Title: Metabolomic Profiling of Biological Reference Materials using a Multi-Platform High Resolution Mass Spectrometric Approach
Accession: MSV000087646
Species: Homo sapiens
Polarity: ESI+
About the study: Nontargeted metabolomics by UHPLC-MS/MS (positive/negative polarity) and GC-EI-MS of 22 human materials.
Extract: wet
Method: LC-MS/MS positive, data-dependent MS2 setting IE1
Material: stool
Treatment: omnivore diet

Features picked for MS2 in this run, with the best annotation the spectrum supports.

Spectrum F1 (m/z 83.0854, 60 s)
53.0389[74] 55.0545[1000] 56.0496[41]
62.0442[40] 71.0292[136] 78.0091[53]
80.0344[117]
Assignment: Ion formula C6H11+; adduct and structure open.
Annotated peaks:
55.0545 C4H7+ (C2H4 lost)
53.0389 C4H5+ (C2H6 lost)
Chance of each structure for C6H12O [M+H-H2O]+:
3-Hexen-1-ol, CCC=CCCO, p=23%
1-hexen-3-ol, C=CC(O)CCC, p=8%
Cyclohexanol, OC1CCCCC1, p=6%
something else, p=63%

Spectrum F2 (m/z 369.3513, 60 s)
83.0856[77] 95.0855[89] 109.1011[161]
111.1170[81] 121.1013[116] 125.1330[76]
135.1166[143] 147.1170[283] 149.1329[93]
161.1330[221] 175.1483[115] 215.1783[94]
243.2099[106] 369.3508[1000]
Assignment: Ion formula C27H45+; adduct and structure open. Likely class: Steroids and steroid derivatives.
Annotated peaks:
369.3508 precursor
243.2099 C18H27+
175.1483 C13H19+
161.1330 C12H17+
149.1329 C11H17+
147.1170 C11H15+
135.1166 C10H15+
125.1330 C9H17+
121.1013 C9H13+
111.1170 C8H15+
109.1011 C8H13+
95.0855 C7H11+
83.0856 C6H11+

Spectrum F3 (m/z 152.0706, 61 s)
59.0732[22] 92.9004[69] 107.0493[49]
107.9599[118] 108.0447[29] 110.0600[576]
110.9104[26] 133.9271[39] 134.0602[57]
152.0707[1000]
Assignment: Ion formula C8H10NO2+; adduct and structure open.
Annotated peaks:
152.0707 precursor
134.0602 C8H8NO+ (H2O lost)
110.0600 C6H8NO+ (C2H2O lost)
108.0447 C6H6NO+ (C2H4O lost)
107.0493 C7H7O+ (CH3NO lost)

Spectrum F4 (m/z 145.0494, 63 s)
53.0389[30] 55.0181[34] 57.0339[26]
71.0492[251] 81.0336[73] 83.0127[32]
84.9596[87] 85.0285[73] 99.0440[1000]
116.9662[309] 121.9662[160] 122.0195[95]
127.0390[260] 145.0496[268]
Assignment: Ion formula C6H9O4+; adduct and structure open.
Annotated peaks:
145.0496 precursor
127.0390 C6H7O3+ (H2O lost)
99.0440 C5H7O2+ (CH2O2 lost)
85.0285 C4H5O2+ (C2H4O2 lost)
81.0336 C5H5O+ (CH2O2 + H2O lost)
71.0492 C4H7O+ (C2H2O3 lost)

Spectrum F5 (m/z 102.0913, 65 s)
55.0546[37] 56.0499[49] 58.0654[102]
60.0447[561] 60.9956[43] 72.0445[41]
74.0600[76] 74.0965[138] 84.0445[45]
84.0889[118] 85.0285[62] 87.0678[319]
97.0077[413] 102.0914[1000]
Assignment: Ion formula C5H12NO+; adduct and structure open.
Annotated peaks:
102.0914 precursor
74.0965 C4H12N+ (CO lost)
74.0600 C3H8NO+ (C2H4 lost)
72.0445 C3H6NO+ (C2H6 lost)
60.0447 C2H6NO+ (C3H6 lost)
58.0654 C3H8N+ (C2H4O lost)
56.0499 C3H6N+ (C2H6O lost)
55.0546 C4H7+ (CH5NO lost)

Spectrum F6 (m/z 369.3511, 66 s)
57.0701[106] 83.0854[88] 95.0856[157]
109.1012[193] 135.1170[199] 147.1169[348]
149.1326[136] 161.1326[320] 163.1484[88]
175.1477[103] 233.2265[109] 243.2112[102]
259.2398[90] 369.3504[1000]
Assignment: Ion formula C27H45+; adduct and structure open. Likely class: Steroids and steroid derivatives.
Annotated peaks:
369.3504 precursor
243.2112 C18H27+
233.2265 C17H29+
175.1477 C13H19+
163.1484 C12H19+
161.1326 C12H17+
149.1326 C11H17+
147.1169 C11H15+
135.1170 C10H15+
109.1012 C8H13+
95.0856 C7H11+
83.0854 C6H11+
57.0701 C4H9+

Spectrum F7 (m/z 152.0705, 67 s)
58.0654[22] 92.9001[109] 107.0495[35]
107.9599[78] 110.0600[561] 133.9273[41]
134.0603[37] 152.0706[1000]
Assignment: Ion formula C8H10NO2+; adduct and structure open.
Annotated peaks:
152.0706 precursor
134.0603 C8H8NO+ (H2O lost)
110.0600 C6H8NO+ (C2H2O lost)
107.0495 C7H7O+ (CH3NO lost)

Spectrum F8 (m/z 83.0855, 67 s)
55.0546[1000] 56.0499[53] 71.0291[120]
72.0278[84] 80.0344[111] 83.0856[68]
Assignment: Ion formula C6H11+; adduct and structure open.
Annotated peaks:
83.0856 precursor
55.0546 C4H7+ (C2H4 lost)
Chance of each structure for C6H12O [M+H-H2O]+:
3-Hexen-1-ol, CCC=CCCO, p=23%
1-hexen-3-ol, C=CC(O)CCC, p=8%
Cyclohexanol, OC1CCCCC1, p=6%
something else, p=63%

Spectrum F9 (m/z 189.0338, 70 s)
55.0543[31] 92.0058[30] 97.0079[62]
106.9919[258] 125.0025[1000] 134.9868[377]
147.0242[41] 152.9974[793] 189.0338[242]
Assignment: No annotation.

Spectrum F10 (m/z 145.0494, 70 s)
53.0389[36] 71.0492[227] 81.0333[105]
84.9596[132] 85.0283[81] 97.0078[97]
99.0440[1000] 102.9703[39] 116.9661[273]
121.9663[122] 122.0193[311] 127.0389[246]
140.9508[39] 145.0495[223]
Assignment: Ion formula C6H9O4+; adduct and structure open.
Annotated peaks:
145.0495 precursor
127.0389 C6H7O3+ (H2O lost)
99.0440 C5H7O2+ (CH2O2 lost)
85.0283 C4H5O2+ (C2H4O2 lost)
81.0333 C5H5O+ (CH2O2 + H2O lost)
71.0492 C4H7O+ (C2H2O3 lost)

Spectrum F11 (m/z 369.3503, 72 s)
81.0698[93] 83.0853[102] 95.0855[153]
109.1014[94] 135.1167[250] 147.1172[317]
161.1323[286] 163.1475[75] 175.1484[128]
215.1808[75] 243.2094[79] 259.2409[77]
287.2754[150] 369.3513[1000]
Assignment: Ion formula C27H45+; adduct and structure open. Likely class: Steroids and steroid derivatives.
Annotated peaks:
369.3513 precursor
175.1484 C13H19+
163.1475 C12H19+
161.1323 C12H17+
147.1172 C11H15+
135.1167 C10H15+
109.1014 C8H13+
95.0855 C7H11+
83.0853 C6H11+
81.0698 C6H9+

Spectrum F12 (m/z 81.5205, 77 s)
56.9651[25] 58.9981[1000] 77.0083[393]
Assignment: No confident match or formula.

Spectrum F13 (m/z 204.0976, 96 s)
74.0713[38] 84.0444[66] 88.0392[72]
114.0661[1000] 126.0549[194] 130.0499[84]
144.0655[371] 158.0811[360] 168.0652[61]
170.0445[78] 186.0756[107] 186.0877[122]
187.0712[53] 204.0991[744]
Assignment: Ion formula C7H14N3O4+; adduct and structure open. Likely class: Carboxylic acids and derivatives.
Annotated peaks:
204.0991 precursor
187.0712 C7H11N2O4+ (NH3 lost)
186.0877 C7H12N3O3+ (H2O lost)
144.0655 C6H10NO3+ (CH4N2O lost)
130.0499 C5H8NO3+ (C2H6N2O lost)
126.0549 C6H8NO2+ (CH6N2O2 lost)
114.0661 C4H8N3O+ (C3H6O3 lost)
88.0392 C3H6NO2+
84.0444 C4H6NO+

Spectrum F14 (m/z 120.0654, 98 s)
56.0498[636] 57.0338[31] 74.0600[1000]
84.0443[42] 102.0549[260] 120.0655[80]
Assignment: Ion formula C4H10NO3+; adduct and structure open. Likely class: Carboxylic acids and derivatives.
Annotated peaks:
120.0655 precursor
102.0549 C4H8NO2+ (H2O lost)
84.0443 C4H6NO+ (2 H2O lost)
74.0600 C3H8NO+ (CH2O2 lost)
56.0498 C3H6N+ (CH2O2 + H2O lost)

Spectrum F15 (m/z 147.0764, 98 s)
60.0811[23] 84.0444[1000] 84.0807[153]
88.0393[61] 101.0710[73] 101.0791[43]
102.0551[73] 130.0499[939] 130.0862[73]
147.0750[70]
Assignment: Glutamine, C5H10N2O3, [M+H]+, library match (level 2). SMILES NC(=O)CCC(N)C(=O)O A positional isomer or stereoisomer could give the same spectrum. Compound class: Organic acids and derivatives > Carboxylic acids and derivatives.
Annotated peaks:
147.0750 precursor
130.0499 C5H8NO3+ (NH3 lost)
102.0551 C4H8NO2+ (CH3NO lost)
101.0710 C4H9N2O+ (CH2O2 lost)
84.0444 C4H6NO+ (CH5NO2 lost)

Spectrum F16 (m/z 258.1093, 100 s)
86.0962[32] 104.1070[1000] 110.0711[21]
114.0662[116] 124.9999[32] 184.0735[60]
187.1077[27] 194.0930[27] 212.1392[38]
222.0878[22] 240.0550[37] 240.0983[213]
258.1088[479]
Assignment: Ion formula C8H21NO6P+; adduct and structure open. Likely class: Glycerophospholipids.
Annotated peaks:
258.1088 precursor
184.0735 C5H15NO4P+ (C3H6O2 lost)
104.1070 C5H14NO+

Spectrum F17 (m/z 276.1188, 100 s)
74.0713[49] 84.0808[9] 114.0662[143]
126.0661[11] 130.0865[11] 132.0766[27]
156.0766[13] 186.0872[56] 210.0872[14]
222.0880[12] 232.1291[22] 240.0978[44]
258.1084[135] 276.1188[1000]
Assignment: Ion formula C10H18N3O6+; adduct and structure open.
Annotated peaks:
276.1188 precursor
258.1084 C10H16N3O5+ (H2O lost)
240.0978 C10H14N3O4+ (2 H2O lost)
232.1291 C9H18N3O4+ (CO2 lost)
222.0880 C10H12N3O3+ (3 H2O lost)
210.0872 C9H12N3O3+ (CH6O3 lost)
186.0872 C7H12N3O3+ (C3H6O3 lost)
156.0766 C6H10N3O2+
132.0766 C4H10N3O2+
130.0865 C6H12NO2+
126.0661 C5H8N3O+
114.0662 C4H8N3O+
84.0808 C5H10N+

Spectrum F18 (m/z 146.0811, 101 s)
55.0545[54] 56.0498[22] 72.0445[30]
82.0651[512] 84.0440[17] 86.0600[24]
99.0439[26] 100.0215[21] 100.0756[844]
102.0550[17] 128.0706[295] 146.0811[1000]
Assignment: C6H12NO3+; most likely C6H11NO3 as [M+H]+. No structure assigned. Likely class: Carboxylic acids and derivatives.
Annotated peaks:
146.0811 precursor
128.0706 C6H10NO2+ (H2O lost)
100.0756 C5H10NO+ (CH2O2 lost)
82.0651 C5H8N+ (CH2O2 + H2O lost)
55.0545 C4H7+ (C2H5NO3 lost)
Chance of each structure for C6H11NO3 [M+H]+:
CN1CC(O)CC1C(=O)O, p=30%
O=C(O)C1CCC(O)CN1, p=9%
something else, p=61%

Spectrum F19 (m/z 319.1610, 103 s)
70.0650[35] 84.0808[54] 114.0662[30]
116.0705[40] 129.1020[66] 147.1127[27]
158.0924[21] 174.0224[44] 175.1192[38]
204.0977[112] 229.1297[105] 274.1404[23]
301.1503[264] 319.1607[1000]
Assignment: C12H23N4O6+; most likely C12H22N4O6 as [M+H]+. No structure assigned.
Annotated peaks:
319.1607 precursor
301.1503 C12H21N4O5+ (H2O lost)
274.1404 C11H20N3O5+ (CH3NO lost)
229.1297 C9H17N4O3+ (C3H6O3 lost)
204.0977 C7H14N3O4+
175.1192 C6H15N4O2+
158.0924 C6H12N3O2+
147.1127 C6H15N2O2+
129.1020 C6H13N2O+
116.0705 C5H10NO2+
114.0662 C4H8N3O+
84.0808 C5H10N+
70.0650 C4H8N+

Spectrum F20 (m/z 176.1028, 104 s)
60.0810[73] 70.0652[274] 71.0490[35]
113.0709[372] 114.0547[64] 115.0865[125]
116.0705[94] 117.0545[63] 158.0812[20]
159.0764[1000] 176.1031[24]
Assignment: [M+H]+ of Citrulline (C6H13N3O3); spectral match. NC(=O)NCCCC(N)C(=O)O. Compound class: Organic acids and derivatives > Carboxylic acids and derivatives.
Annotated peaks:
176.1031 precursor
159.0764 C6H11N2O3+ (NH3 lost)
116.0705 C5H10NO2+ from *CCCC(N)C(=O)O
115.0865 C5H11N2O+ (CH3NO2 lost)
114.0547 C5H8NO2+ (CH6N2O lost)
113.0709 C5H9N2O+ (CH5NO2 lost)
70.0652 C4H8N+

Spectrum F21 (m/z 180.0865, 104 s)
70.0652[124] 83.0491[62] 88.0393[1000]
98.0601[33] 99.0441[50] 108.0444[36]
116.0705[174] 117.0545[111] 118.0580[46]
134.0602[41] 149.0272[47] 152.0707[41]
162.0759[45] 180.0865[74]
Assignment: C6H14NO5+; most likely C6H13NO5 as [M+H]+. No structure assigned.
Annotated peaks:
180.0865 precursor
162.0759 C6H12NO4+ (H2O lost)
117.0545 C5H9O3+ (CH5NO2 lost)
116.0705 C5H10NO2+ (CH2O2 + H2O lost)
99.0441 C5H7O2+ (CH7NO3 lost)
88.0393 C3H6NO2+ (C3H8O3 lost)
83.0491 C5H7O+ (CH7NO4 lost)
70.0652 C4H8N+
Chance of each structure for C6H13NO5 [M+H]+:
2-amino-3-(2,3-dihydroxypropoxy)propanoic acid, NC(COCC(O)CO)C(=O)O, p=12%
2-(2,3,4-trihydroxybutylamino)acetic acid, O=C(O)CNCC(O)C(O)CO, p=8%
something else, p=80%

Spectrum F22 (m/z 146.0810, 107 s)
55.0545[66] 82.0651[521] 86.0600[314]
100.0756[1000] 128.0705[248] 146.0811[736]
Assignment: Ion formula C6H12NO3+; adduct and structure open. Likely class: Carboxylic acids and derivatives.
Annotated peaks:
146.0811 precursor
128.0705 C6H10NO2+ (H2O lost)
100.0756 C5H10NO+ (CH2O2 lost)
86.0600 C4H8NO+ (C2H4O2 lost)
82.0651 C5H8N+ (CH2O2 + H2O lost)
55.0545 C4H7+ (C2H5NO3 lost)

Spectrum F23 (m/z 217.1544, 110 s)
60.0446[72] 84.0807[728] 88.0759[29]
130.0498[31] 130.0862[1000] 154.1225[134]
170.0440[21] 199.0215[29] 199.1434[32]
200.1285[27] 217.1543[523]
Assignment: C10H21N2O3+; most likely C10H20N2O3 as [M+H]+. No structure assigned. Likely class: Carboxylic acids and derivatives.
Annotated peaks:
217.1543 precursor
154.1225 C9H16NO+ (CH5NO2 lost)
130.0862 C6H12NO2+ (C4H9NO lost)
84.0807 C5H10N+
60.0446 C2H6NO+
Chance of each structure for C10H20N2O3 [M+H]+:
2-amino-6-morpholin-4-ylhexanoic acid, NC(CCCCN1CCOCC1)C(=O)O, p=6%
NC(CCCCNCCCC=O)C(=O)O (in silico), p=4%
something else, p=90%

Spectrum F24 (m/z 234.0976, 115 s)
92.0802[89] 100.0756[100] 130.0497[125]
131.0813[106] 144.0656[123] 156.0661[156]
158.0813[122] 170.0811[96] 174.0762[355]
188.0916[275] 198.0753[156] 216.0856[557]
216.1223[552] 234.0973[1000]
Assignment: C9H16NO6+; most likely C9H15NO6 as [M+H]+. No structure assigned. Likely class: Carboxylic acids and derivatives.
Annotated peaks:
234.0973 precursor
216.0856 C9H14NO5+ (H2O lost)
198.0753 C9H12NO4+ (2 H2O lost)
188.0916 C8H14NO4+ (CH2O2 lost)
174.0762 C7H12NO4+ (C2H4O2 lost)
170.0811 C8H12NO3+ (CH2O2 + H2O lost)
158.0813 C7H12NO3+ (C2H4O3 lost)
156.0661 C7H10NO3+ (C2H6O3 lost)
144.0656 C6H10NO3+ (C3H6O3 lost)
130.0497 C5H8NO3+
100.0756 C5H10NO+

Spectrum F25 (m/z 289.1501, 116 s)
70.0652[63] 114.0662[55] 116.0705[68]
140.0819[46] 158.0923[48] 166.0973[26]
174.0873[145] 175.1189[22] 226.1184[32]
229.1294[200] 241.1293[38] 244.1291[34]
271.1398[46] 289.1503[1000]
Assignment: Ion formula probably C11H21N4O5+.
Annotated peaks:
289.1503 precursor
271.1398 C11H19N4O4+ (H2O lost)
244.1291 C10H18N3O4+ (CH3NO lost)
241.1293 C10H17N4O3+ (CH4O2 lost)
229.1294 C9H17N4O3+ (C2H4O2 lost)
226.1184 C10H16N3O3+ (CH5NO2 lost)
175.1189 C6H15N4O2+
174.0873 C6H12N3O3+
166.0973 C8H12N3O+
158.0923 C6H12N3O2+
140.0819 C6H10N3O+
116.0705 C5H10NO2+
114.0662 C4H8N3O+
70.0652 C4H8N+
Chance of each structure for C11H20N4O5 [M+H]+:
NC(CCCN=C1NC(=O)C(CC(O)CO)N1)C(=O)O, p=45%
CC1(C(O)CO)NC(=NCCCC(N)C(=O)O)NC1=O, p=4%
something else, p=51%

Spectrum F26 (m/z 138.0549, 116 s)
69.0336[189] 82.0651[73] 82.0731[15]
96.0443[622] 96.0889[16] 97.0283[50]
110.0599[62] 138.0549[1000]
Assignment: Ion formula C7H8NO2+; adduct and structure open.
Annotated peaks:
138.0549 precursor
110.0599 C6H8NO+ (CO lost)
97.0283 C5H5O2+ (C2H3N lost)
96.0443 C5H6NO+ (C2H2O lost)
82.0651 C5H8N+ (C2O2 lost)
69.0336 C4H5O+ (C3H3NO lost)

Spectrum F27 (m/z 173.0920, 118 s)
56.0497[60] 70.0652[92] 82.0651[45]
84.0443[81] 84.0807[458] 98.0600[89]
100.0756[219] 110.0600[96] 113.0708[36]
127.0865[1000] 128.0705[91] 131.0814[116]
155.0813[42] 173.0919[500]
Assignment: Ion formula C7H13N2O3+; adduct and structure open.
Annotated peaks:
173.0919 precursor
155.0813 C7H11N2O2+ (H2O lost)
131.0814 C5H11N2O2+ (C2H2O lost)
128.0705 C6H10NO2+ (CH3NO lost)
127.0865 C6H11N2O+ (CH2O2 lost)
110.0600 C6H8NO+ (CH5NO2 lost)
100.0756 C5H10NO+ (C2H3NO2 lost)
98.0600 C5H8NO+ (C2H5NO2 lost)
84.0807 C5H10N+ (C2H3NO3 lost)
84.0443 C4H6NO+ (C3H7NO2 lost)
82.0651 C5H8N+ (C2H5NO3 lost)
70.0652 C4H8N+
56.0497 C3H6N+

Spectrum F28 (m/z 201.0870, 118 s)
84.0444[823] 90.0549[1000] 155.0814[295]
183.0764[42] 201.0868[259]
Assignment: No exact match. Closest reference: Pyroglutamylglycine, O=C(O)CNC(=O)C1CCC(=O)N1 ([M+H]+ 187.0713), shifted by +14.0157 (+CH2). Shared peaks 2, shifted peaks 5. Formula C8H12N2O4, [M+H]+. The link is tentative.
Annotated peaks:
201.0868 precursor
183.0764 C8H11N2O3+ (H2O lost)
155.0814 C7H11N2O2+ (CH2O2 lost)
90.0549 C3H8NO2+
84.0444 C4H6NO+

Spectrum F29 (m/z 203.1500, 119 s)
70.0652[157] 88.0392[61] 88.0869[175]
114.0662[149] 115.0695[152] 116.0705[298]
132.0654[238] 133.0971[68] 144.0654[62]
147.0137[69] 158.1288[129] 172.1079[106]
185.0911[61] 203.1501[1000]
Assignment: C8H19N4O2+; most likely C8H18N4O2 as [M+H]+. No structure assigned. Likely class: Carboxylic acids and derivatives.
Annotated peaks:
203.1501 precursor
172.1079 C7H14N3O2+ (CH5N lost)
158.1288 C7H16N3O+ (CH3NO lost)
133.0971 C5H13N2O2+ (C3H6N2 lost)
116.0705 C5H10NO2+ (C3H9N3 lost)
114.0662 C4H8N3O+ (C4H11NO lost)
88.0869 C3H10N3+
88.0392 C3H6NO2+
70.0652 C4H8N+
Chance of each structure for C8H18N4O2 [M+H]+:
Symmetric dimethylarginine, CN=C(NC)NCCCC(N)C(=O)O, p=20%
something else, p=80%

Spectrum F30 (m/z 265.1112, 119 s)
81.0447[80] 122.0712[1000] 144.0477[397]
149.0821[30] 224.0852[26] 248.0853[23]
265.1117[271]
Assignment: Ion formula probably C12H17N4OS+.
Annotated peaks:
265.1117 precursor
144.0477 C6H10NOS+
122.0712 C6H8N3+
81.0447 C4H5N2+

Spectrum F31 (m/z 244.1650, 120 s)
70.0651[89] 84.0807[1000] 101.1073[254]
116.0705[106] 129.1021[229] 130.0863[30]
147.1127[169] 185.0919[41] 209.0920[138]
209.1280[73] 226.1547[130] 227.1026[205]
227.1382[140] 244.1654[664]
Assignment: Level 3: C11H21N3O3 | [M+H]+ | Lysylproline or isomer | NCCCCC(N)C(=O)N1CCCC1C(=O)O. Class: Carboxylic acids and derivatives.
Annotated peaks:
244.1654 precursor
227.1382 C11H19N2O3+ (NH3 lost)
226.1547 C11H20N3O2+ (H2O lost)
209.1280 C11H17N2O2+ (H2O + NH3 lost)
147.1127 C6H15N2O2+ (C5H7NO lost)
130.0863 C6H12NO2+
129.1021 C6H13N2O+
116.0705 C5H10NO2+
101.1073 C5H13N2+
84.0807 C5H10N+
70.0651 C4H8N+

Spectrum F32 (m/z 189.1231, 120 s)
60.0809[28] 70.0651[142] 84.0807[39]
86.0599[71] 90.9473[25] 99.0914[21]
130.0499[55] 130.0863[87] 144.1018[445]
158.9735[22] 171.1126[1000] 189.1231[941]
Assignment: C8H17N2O3+; most likely C8H16N2O3 as [M+H]+. No structure assigned. Likely class: Carboxylic acids and derivatives.
Annotated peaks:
189.1231 precursor
171.1126 C8H15N2O2+ (H2O lost)
144.1018 C7H14NO2+ (CH3NO lost)
130.0863 C6H12NO2+ (C2H5NO lost)
130.0499 C5H8NO3+ (C3H9N lost)
86.0599 C4H8NO+
70.0651 C4H8N+

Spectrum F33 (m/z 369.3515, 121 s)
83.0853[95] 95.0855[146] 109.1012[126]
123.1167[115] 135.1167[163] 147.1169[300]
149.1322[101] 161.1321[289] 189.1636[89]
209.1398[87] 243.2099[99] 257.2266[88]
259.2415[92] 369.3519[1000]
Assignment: Ion formula C27H45+; adduct and structure open. Likely class: Steroids and steroid derivatives.
Annotated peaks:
369.3519 precursor
259.2415 C19H31+
257.2266 C19H29+
243.2099 C18H27+
189.1636 C14H21+
161.1321 C12H17+
149.1322 C11H17+
147.1169 C11H15+
135.1167 C10H15+
123.1167 C9H15+
109.1012 C8H13+
95.0855 C7H11+
83.0853 C6H11+
